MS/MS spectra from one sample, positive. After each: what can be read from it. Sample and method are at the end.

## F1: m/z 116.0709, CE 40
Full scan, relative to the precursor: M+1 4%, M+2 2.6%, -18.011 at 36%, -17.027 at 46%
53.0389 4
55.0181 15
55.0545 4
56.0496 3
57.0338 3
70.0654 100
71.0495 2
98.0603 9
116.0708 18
Assigned ions: 70.0654 C4H8N+, 55.0181 C3H3O+. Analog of 5-aminolevulinic acid (NCC(=O)CCC(=O)O); mass difference -15.9949, -O. (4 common, 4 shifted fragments) Formula C5H9NO2, [M+H]+. Probably one oxygen fewer (a deoxy form); the site is not known. The scaffold is a hypothesis. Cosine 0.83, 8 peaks. Observed at 1.8 min.

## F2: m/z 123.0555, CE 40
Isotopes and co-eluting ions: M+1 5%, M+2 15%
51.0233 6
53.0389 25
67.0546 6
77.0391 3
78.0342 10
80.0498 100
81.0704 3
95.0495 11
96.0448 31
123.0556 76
Losses: CHN (hydrogen cyanide) to 96.0448, CHNO (isocyanic acid) to 80.0498, CH3NO (formamide (or NH3 + CO)) to 78.0342. [M+H]+, C6H6N2O, NC(=O)c1cccnc1, Nicotinamide [level 2]. Class: Pyridines and derivatives. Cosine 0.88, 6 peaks. Observed at 1.8 min.

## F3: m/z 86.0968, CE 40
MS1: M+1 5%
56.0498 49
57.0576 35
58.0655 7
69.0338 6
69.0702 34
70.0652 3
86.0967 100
Fragments: 69.0702 C5H9+, 56.0498 C3H6N+. Composition C5H12N+; not identified further. Possibly formed in the source. (p = 0.95). Observed at 1.8 min.

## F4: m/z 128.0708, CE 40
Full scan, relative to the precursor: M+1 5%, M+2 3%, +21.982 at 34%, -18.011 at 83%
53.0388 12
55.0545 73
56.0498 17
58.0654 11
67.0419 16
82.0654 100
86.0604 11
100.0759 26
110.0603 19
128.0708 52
Fragment formulas: 110.0603 C6H8NO+, 100.0759 C5H10NO+, 82.0654 C5H8N+, 55.0545 C4H7+. Composition C6H10NO2+; not identified further. (p = 0.99). Observed at 1.8 min.

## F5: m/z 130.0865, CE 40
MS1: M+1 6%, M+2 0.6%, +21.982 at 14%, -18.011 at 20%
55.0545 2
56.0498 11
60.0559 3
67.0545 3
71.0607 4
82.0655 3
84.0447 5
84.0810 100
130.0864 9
Fragment formulas: 84.0810 C5H10N+, 84.0447 C4H6NO+, 56.0498 C3H6N+. Likely formula C6H11NO2 ([M+H]+, ion C6H12NO2+). Class: Carboxylic acids and derivatives. (p = 0.99). Observed at 1.9 min.
Structure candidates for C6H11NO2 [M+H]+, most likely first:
  Pipecolic acid, O=C(O)C1CCCCN1 0.38
  cycloleucine, NC1(C(=O)O)CCCC1 0.04
  N-Methyl-L-proline, CN1CCCC1C(=O)O 0.04
  not listed 0.54

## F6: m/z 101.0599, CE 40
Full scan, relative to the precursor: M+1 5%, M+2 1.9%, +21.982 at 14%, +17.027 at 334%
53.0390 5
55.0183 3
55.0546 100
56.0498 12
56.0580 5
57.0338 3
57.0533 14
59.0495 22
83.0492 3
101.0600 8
Assigned ions: 59.0495 C3H7O+, 55.0546 C4H7+. Likely formula C5H8O2 ([M+H]+, ion C5H9O2+). Class: Lactones. (p = 0.93). Observed at 1.9 min.
Structure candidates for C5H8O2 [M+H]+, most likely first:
  5-valerolactone, O=C1CCCCO1 0.34
  pent-2-enoic acid, CCC=CC(=O)O 0.09
  4-ethyloxetan-2-one, CCC1CC(=O)O1 0.05
  not listed 0.52

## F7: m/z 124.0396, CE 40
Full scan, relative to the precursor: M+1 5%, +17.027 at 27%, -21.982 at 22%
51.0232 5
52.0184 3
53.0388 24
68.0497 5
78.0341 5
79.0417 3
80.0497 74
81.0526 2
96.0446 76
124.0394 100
Assigned ions: 96.0446 C5H6NO+, 80.0497 C5H6N+, 68.0497 C4H6N+, 53.0388 C4H5+. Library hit: nicotinic acid; C6H5NO2; [M+H]+; O=C(O)c1cccnc1. The isomer Isonicotinic acid (O=C(O)c1ccncc1) fits about as well. Compound class: Organoheterocyclic compounds / Pyridines and derivatives. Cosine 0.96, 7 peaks. Observed at 1.9 min.

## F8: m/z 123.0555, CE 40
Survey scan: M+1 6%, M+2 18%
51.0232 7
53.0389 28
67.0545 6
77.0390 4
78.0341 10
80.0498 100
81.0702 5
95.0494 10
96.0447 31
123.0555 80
C6H6N2O, seen as [M+H]+. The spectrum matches Nicotinamide, C(N)(=O)c1cccnc1 (MSI level 2). Belongs to Organoheterocyclic compounds / Pyridines and derivatives. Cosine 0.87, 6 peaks. Observed at 2.0 min.

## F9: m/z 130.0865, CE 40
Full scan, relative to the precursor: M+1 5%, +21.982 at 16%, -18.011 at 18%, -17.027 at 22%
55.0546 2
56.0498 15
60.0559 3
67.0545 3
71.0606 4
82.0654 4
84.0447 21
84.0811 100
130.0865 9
Assigned ions: 84.0811 C5H10N+, 84.0447 C4H6NO+, 56.0498 C3H6N+. Likely formula C6H11NO2 ([M+H]+, ion C6H12NO2+). Class: Carboxylic acids and derivatives. (p = 0.99). Observed at 2.0 min.
Structure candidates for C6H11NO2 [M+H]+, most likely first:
  Pipecolic acid, O=C(O)C1CCCCN1 0.38
  cycloleucine, NC1(C(=O)O)CCCC1 0.04
  N-Methyl-L-proline, CN1CCCC1C(=O)O 0.04
  not listed 0.54

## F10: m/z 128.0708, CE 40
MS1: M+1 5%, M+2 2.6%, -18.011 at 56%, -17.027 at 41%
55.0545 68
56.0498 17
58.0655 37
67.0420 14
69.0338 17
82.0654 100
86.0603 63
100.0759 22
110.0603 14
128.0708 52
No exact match. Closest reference: Alaremycin 2, CC(=O)NC(C)C(=O)CCC(=O)O ([M+H-H2O]+ 170.0812), shifted by -42.0106 (-C2H2O). (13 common, 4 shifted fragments) That gives C6H10NO2+. The scaffold is a hypothesis. Observed at 2.0 min.

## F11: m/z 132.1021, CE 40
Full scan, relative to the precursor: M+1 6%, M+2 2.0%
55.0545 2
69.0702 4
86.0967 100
Likely formula C6H13NO2 ([M+H]+, ion C6H14NO2+). Class: Carboxylic acids and derivatives. (p = 1.00). Observed at 2.0 min.
Structure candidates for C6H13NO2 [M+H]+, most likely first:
  Leucine, CC(C)CC(N)C(=O)O 0.26
  Isoleucine, CCC(C)C(N)C(=O)O 0.08
  not listed 0.66

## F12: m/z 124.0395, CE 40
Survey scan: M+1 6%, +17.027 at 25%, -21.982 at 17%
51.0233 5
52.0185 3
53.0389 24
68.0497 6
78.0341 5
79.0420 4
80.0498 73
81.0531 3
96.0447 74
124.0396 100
The precursor loses CO (carbon monoxide) to 96.0447, CO2 (carbon dioxide) to 80.0498, CH2O2 (formic acid (or H2O + CO)) to 78.0341. Putatively nicotinic acid (C6H5NO2, [M+H]+): O=C(O)c1cccnc1 The spectrum does not separate it from Isonicotinic acid (O=C(O)c1ccncc1). Class: Pyridines and derivatives. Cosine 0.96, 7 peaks. Observed at 2.0 min.

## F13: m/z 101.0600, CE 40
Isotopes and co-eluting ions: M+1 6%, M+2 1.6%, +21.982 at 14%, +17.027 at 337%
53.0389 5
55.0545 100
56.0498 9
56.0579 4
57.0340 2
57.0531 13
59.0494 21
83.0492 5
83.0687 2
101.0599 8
Fragments: 59.0494 C3H7O+, 55.0545 C4H7+, 53.0389 C4H5+. Composition C5H9O2+; not identified further. (p = 1.00). Observed at 2.0 min.

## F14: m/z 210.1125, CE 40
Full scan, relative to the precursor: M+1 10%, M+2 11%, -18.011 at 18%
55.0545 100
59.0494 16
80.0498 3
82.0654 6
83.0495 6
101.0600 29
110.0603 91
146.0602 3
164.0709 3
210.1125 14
Fragment formulas: 110.0603 C6H8NO+, 55.0545 C4H7+. Composition C11H16NO3+; not identified further. (p = 0.99). Observed at 2.1 min.
Structure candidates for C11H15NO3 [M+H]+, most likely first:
  5-(4-methyl-2-oxo-1-pyridinyl)pentanoic acid, Cc1ccn(CCCCC(=O)O)c(=O)c1 0.06
  5-(3-methyl-2-oxo-1-pyridinyl)pentanoic acid, Cc1cccn(CCCCC(=O)O)c1=O 0.04
  not listed 0.90

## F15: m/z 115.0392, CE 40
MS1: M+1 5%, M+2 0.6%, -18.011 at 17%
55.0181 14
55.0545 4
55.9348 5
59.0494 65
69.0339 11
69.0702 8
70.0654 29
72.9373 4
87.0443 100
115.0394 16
Fragments: 87.0443 C4H7O2+, 69.0339 C4H5O+, 59.0494 C3H7O+, 55.0181 C3H3O+. Formula only (level 4): ion C5H7O3+; adduct uncertain. Observed at 2.1 min.

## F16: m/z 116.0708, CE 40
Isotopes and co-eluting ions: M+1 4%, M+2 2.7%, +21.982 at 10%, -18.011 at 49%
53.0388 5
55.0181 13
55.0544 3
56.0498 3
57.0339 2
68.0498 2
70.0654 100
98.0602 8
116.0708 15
Peaks explained: 98.0602 C5H8NO+, 70.0654 C4H8N+, 55.0181 C3H3O+. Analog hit: 5-aminolevulinic acid | NCC(=O)CCC(=O)O | [M+H]+ | delta -15.9949 | -O. 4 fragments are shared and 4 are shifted. That gives C5H9NO2 ([M+H]+). Reads as one oxygen fewer (a deoxy form). The formula is firmer than the structure. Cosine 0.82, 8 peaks. Observed at 2.1 min.

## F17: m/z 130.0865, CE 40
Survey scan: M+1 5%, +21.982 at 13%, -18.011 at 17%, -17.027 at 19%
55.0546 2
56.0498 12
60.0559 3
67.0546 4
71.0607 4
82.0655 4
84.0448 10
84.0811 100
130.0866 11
Assigned ions: 84.0811 C5H10N+, 84.0448 C4H6NO+, 56.0498 C3H6N+. Likely formula C6H11NO2 ([M+H]+, ion C6H12NO2+). Class: Carboxylic acids and derivatives. (p = 0.99). Observed at 2.1 min.
Structure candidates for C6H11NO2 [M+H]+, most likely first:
  Pipecolic acid, O=C(O)C1CCCCN1 0.38
  cycloleucine, NC1(C(=O)O)CCCC1 0.04
  N-Methyl-L-proline, CN1CCCC1C(=O)O 0.04
  not listed 0.54

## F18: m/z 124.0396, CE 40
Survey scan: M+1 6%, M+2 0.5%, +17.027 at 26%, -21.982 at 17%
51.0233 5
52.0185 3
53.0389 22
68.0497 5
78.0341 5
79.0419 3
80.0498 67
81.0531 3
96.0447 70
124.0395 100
Fragments: 96.0447 C5H6NO+, 80.0498 C5H6N+. [M+H]+ of nicotinic acid (C6H5NO2); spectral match. c1ccncc1C(=O)O Could also be Isonicotinic acid (O=C(O)c1ccncc1). Compound class: Pyridines and derivatives. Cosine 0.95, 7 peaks. Observed at 2.1 min.

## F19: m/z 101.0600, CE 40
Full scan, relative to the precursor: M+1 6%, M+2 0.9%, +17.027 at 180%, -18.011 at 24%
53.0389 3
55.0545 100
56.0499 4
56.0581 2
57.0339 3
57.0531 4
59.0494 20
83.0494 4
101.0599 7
Composition C5H9O2+; not identified further. (p = 1.00). Observed at 2.1 min.

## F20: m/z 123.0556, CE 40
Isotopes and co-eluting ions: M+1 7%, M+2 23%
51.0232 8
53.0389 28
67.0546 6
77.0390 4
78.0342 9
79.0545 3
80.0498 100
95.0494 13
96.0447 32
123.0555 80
Neutral losses: CHN (hydrogen cyanide) to 96.0447, CHNO (isocyanic acid) to 80.0498. [M+H]+ of Nicotinamide (C6H6N2O); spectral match. O=C(N)c1cccnc1. Belongs to Pyridines and derivatives. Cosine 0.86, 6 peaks. Observed at 2.1 min.

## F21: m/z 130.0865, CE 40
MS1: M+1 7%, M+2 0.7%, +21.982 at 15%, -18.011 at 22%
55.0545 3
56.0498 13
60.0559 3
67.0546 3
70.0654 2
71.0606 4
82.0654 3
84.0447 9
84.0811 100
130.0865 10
Fragments: 84.0811 C5H10N+, 84.0447 C4H6NO+, 56.0498 C3H6N+. Likely formula C6H11NO2 ([M+H]+, ion C6H12NO2+). Class: Carboxylic acids and derivatives. (p = 0.99). Observed at 2.2 min.
Structure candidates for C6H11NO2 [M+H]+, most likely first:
  Pipecolic acid, O=C(O)C1CCCCN1 0.38
  cycloleucine, NC1(C(=O)O)CCCC1 0.04
  N-Methyl-L-proline, CN1CCCC1C(=O)O 0.04
  not listed 0.54

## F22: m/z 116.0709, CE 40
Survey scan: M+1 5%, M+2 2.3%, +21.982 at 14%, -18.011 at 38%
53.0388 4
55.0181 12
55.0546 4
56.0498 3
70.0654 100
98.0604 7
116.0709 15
Peaks explained: 98.0604 C5H8NO+, 70.0654 C4H8N+, 55.0181 C3H3O+. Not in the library, but it fragments like 5-aminolevulinic acid (NCC(=O)CCC(=O)O) offset by -15.9949 = -O. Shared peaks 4, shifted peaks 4. Ion C5H10NO2+, neutral C5H9NO2. Reads as one oxygen fewer (a deoxy form). The formula is firmer than the structure. Observed at 2.2 min.

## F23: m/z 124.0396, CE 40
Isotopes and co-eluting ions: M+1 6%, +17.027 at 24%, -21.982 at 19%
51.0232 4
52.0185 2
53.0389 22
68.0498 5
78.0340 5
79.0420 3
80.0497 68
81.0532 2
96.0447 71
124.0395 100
Peaks explained: 96.0447 C5H6NO+, 80.0497 C5H6N+, 68.0498 C4H6N+, 53.0389 C4H5+. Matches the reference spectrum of nicotinic acid. Formula C6H5NO2, ion [M+H]+, structure O=C(O)c1cccnc1. Could also be Isonicotinic acid (O=C(O)c1ccncc1). Compound class: Organoheterocyclic compounds > Pyridines and derivatives. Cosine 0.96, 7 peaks. Observed at 2.2 min.

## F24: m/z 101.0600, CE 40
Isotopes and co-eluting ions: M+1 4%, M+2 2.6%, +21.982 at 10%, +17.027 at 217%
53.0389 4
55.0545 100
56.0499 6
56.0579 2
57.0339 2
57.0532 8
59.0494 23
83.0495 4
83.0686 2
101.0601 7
Fragment formulas: 59.0494 C3H7O+, 55.0545 C4H7+. Composition C5H9O2+; not identified further. Class: Lactones. (p = 1.00). Observed at 2.2 min.

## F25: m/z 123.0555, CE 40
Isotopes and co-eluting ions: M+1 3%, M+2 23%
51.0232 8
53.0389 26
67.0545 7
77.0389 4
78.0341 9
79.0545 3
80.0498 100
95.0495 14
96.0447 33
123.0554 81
Main product ions: 96.0447 C5H6NO+, 80.0498 C5H6N+, 78.0341 C5H4N+, 53.0389 C4H5+. Nicotinamide, C6H6N2O, [M+H]+, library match (level 2). SMILES NC(=O)c1cccnc1. (Organoheterocyclic compounds / Pyridines and derivatives). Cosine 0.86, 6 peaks. Observed at 2.3 min.

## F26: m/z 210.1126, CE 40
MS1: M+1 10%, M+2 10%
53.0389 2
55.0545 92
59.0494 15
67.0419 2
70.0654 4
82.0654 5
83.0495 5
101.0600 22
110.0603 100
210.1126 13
Composition C11H16NO3+; not identified further. (p = 0.99). Observed at 2.3 min.
Structure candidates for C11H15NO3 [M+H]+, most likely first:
  5-(4-methyl-2-oxo-1-pyridinyl)pentanoic acid, Cc1ccn(CCCCC(=O)O)c(=O)c1 0.06
  5-(3-methyl-2-oxo-1-pyridinyl)pentanoic acid, Cc1cccn(CCCCC(=O)O)c1=O 0.04
  not listed 0.90

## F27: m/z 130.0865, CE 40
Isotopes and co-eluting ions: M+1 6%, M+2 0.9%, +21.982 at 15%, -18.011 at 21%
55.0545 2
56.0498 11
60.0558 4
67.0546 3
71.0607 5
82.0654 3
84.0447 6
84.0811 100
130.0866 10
Peaks explained: 84.0811 C5H10N+, 56.0498 C3H6N+. Likely formula C6H11NO2 ([M+H]+, ion C6H12NO2+). Class: Carboxylic acids and derivatives. (p = 0.99). Observed at 2.3 min.
Structure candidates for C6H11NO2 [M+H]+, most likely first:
  Pipecolic acid, O=C(O)C1CCCCN1 0.38
  cycloleucine, NC1(C(=O)O)CCCC1 0.04
  N-Methyl-L-proline, CN1CCCC1C(=O)O 0.04
  not listed 0.54

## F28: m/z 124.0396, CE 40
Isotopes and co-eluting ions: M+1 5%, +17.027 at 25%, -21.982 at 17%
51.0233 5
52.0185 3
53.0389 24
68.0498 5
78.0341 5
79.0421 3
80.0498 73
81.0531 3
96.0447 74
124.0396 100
Main product ions: 96.0447 C5H6NO+, 80.0498 C5H6N+, 53.0389 C4H5+. [M+H]+ of nicotinic acid (C6H5NO2); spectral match. O=C(O)c1cccnc1 The isomer Isonicotinic acid (O=C(O)c1ccncc1) fits about as well. Class: Organoheterocyclic compounds > Pyridines and derivatives. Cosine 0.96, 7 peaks. Observed at 2.4 min.

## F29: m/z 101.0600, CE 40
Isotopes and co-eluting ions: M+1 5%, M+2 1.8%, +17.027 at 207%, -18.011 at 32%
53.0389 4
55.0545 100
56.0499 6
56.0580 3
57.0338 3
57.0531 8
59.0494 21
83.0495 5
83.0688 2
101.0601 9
Assigned ions: 83.0495 C5H7O+, 59.0494 C3H7O+, 55.0545 C4H7+. Composition C5H9O2+; not identified further. (p = 1.00). Observed at 2.4 min.

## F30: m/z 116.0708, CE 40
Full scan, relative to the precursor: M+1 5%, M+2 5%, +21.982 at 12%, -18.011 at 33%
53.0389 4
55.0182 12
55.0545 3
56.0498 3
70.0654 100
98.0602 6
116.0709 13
Peaks explained: 70.0654 C4H8N+, 55.0182 C3H3O+. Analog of 5-aminolevulinic acid (NCC(=O)CCC(=O)O); mass difference -15.9949, -O. (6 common, 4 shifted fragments) Formula C5H9NO2, [M+H]+. Likely change: one oxygen fewer (a deoxy form). The link is tentative. Observed at 2.4 min.

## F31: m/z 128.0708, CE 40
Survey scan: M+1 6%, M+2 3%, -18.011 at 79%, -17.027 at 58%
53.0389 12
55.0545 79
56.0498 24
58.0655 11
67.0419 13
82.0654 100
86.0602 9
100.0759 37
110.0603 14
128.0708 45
Peaks explained: 110.0603 C6H8NO+, 100.0759 C5H10NO+, 82.0654 C5H8N+, 56.0498 C3H6N+, 55.0545 C4H7+, 53.0389 C4H5+. Composition C6H10NO2+; not identified further. (p = 0.99). Observed at 2.4 min.

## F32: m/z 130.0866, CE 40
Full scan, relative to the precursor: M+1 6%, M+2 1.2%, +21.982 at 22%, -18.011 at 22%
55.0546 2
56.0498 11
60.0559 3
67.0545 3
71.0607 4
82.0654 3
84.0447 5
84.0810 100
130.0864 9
Main product ions: 84.0810 C5H10N+, 56.0498 C3H6N+. Likely formula C6H11NO2 ([M+H]+, ion C6H12NO2+). Class: Carboxylic acids and derivatives. (p = 0.99). Observed at 2.5 min.
Structure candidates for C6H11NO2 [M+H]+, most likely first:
  Pipecolic acid, O=C(O)C1CCCCN1 0.38
  cycloleucine, NC1(C(=O)O)CCCC1 0.04
  N-Methyl-L-proline, CN1CCCC1C(=O)O 0.04
  not listed 0.54

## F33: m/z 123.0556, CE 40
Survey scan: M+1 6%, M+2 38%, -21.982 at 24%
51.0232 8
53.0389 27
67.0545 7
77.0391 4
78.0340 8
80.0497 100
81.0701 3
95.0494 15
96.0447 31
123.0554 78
Level 2: Nicotinamide | C6H6N2O | [M+H]+ | NC(=O)c1cccnc1. Belongs to Organoheterocyclic compounds > Pyridines and derivatives. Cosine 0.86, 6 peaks. Observed at 2.5 min.

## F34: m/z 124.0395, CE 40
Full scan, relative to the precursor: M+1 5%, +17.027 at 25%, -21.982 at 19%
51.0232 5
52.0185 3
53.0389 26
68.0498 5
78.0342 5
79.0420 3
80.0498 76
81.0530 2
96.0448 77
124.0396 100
The precursor loses CO (carbon monoxide) to 96.0448, CO2 (carbon dioxide) to 80.0498. Level 2: nicotinic acid | C6H5NO2 | [M+H]+ | O=C(O)c1cccnc1 Alternative with the same formula: Isonicotinic acid (O=C(O)c1ccncc1). Class: Organoheterocyclic compounds > Pyridines and derivatives. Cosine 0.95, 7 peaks. Observed at 2.5 min.

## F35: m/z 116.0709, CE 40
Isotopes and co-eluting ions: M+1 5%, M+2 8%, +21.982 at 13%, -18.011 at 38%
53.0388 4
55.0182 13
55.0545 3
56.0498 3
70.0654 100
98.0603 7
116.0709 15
Main product ions: 98.0603 C5H8NO+, 70.0654 C4H8N+, 55.0182 C3H3O+. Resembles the [M+H]+ spectrum of 5-aminolevulinic acid (NCC(=O)CCC(=O)O, m/z 132.0655); the precursor differs by -O. 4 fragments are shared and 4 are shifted. Formula C5H9NO2, [M+H]+. Likely change: one oxygen fewer (a deoxy form). The link is tentative. Observed at 2.5 min.

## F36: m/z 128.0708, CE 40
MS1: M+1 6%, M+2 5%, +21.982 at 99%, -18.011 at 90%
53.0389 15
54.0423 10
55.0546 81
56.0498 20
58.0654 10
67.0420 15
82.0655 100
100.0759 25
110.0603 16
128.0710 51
Peaks explained: 100.0759 C5H10NO+, 82.0655 C5H8N+, 55.0546 C4H7+. Composition C6H10NO2+; not identified further. (p = 1.00). Observed at 2.5 min.

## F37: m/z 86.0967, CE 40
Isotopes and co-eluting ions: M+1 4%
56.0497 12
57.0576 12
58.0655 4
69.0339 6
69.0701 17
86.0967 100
Fragments: 69.0701 C5H9+, 58.0655 C3H8N+, 56.0497 C3H6N+. Composition C5H12N+; not identified further. (p = 1.00). Observed at 2.5 min.

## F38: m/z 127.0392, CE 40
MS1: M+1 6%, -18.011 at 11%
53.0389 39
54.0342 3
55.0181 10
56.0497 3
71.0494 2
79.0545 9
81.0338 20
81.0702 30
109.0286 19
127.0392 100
Composition C6H7O3+; not identified further. Class: Pyrans. (p = 1.00). Observed at 2.6 min.

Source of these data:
Sample origin: Homo sapiens
MS platform: Thermo Fusion Tribrid Orbitrap
Extract: 80% methanol with 0.1% formic acid
Material: feces
This injection: treatment: defined diet; chromatography: Reversed phase; BEH C18 column (2.1 × 100 mm, 1.7 µm particle size; )
Project: Global profiling for human feces
